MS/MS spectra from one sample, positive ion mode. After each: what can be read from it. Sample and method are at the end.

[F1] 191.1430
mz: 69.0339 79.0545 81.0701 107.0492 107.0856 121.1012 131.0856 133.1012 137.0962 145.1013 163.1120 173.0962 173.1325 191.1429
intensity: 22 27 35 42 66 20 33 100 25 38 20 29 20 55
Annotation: The ion is C13H19O+. Retention 2.6 min.

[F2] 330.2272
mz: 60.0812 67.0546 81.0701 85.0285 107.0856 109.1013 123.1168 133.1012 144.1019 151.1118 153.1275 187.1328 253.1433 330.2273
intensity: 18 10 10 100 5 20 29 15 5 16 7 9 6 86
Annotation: Lipid: CAR 10:1;O (C17H31NO5, [M+H]+). Retention 2.6 min.

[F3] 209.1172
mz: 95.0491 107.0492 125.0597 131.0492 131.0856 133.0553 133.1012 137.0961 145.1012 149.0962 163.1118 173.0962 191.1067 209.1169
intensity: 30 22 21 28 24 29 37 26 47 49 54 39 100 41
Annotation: Assigned ions: 191.1067 C12H15O2+, 163.1118 C11H15O+, 149.0962 C10H13O+. The ion is C12H17O3+. Retention 2.6 min.

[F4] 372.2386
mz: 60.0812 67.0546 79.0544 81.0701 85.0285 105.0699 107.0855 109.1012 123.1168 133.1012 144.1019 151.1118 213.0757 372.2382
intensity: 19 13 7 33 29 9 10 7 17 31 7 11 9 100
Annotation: Peaks explained: 133.1012 C10H13+, 81.0701 C6H9+. Level 3: CAR 12:2;O2 | C19H33NO6 | [M+H]+. Retention 2.6 min.

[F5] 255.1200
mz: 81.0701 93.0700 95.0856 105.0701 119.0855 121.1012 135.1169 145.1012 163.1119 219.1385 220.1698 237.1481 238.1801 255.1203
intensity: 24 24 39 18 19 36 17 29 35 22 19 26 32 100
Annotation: The ion is C11H20NaO5+. Another ion of the same compound would help confirm this. Retention 2.7 min.

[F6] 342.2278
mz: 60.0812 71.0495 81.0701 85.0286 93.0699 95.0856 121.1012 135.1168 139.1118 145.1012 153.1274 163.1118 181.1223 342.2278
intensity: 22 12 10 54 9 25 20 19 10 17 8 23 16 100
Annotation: Fragment formulas: 95.0856 C7H11+, 85.0286 C4H5O2+. Lipid: CAR 11:2;O (C18H31NO5, [M+H]+). Retention 2.7 min.

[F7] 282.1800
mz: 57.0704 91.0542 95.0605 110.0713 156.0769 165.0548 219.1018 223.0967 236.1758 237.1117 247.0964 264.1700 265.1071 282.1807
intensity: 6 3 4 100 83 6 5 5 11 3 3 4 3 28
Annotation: C14H23N3O3, [M+H]+: c1(CC(NC(=O)CCCCCCC)C(=O)O)c[nH]cn1 or an isomer (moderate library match). The spectrum does not separate it from His-C8:0 (CCCCCCCC(=O)NC(Cc1ncc[nH]1)C(=O)O). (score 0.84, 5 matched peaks). Retention 2.7 min.

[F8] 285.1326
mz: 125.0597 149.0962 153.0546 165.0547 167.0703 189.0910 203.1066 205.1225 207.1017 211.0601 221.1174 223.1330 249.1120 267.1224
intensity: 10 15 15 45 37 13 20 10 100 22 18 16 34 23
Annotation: The ion is C14H21O6+. Retention 2.7 min.

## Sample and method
Species: Homo sapiens
Instrument: Q Exactive
Method: C18 positive ESI, Q Exactive
Clinical group: healthy
Extract: methanol
Material: urine
Dataset: Amerindians UrbanizationGradient
Keywords: feces, urine, skin, urban
